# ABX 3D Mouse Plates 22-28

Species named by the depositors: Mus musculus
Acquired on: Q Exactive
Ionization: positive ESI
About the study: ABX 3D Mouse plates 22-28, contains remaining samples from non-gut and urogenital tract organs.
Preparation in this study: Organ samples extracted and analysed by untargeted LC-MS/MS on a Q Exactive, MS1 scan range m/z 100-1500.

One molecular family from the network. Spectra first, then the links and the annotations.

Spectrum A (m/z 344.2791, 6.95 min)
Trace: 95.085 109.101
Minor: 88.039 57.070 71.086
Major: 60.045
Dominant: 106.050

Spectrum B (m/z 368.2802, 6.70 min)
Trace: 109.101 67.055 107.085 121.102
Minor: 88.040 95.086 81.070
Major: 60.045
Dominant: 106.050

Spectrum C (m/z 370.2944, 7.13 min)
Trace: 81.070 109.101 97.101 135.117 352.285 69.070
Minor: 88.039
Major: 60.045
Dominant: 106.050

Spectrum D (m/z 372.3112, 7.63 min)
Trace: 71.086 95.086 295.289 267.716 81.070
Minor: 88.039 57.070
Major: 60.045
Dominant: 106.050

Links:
D - A: 28.032 (+C2H4)
B - A: 24.001 (+C2)
C - A: 26.015 (+C2H2)

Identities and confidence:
A: Ser-C16:0, C19H37NO4, [M+H]+, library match (level 2). SMILES CCCCCCCCCCCCCCCC(=O)NC(CO)C(=O)O Branching and double-bond position are not determined by this spectrum.
D: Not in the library, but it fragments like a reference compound (CCCCCCCCCCCCCCCCCC(=O)NC(C(=O)O)C(C)O) offset by -14.0157 = -CH2. That gives C21H41NO4 ([M+H]+). Most simply one CH2 fewer (demethylated form or lower homolog), position undetermined.
B: Composition C21H38NO4+; not identified further. Likely class: Carboxylic acids and derivatives.
C: Composition C21H40NO4+; not identified further. Likely class: Carboxylic acids and derivatives.
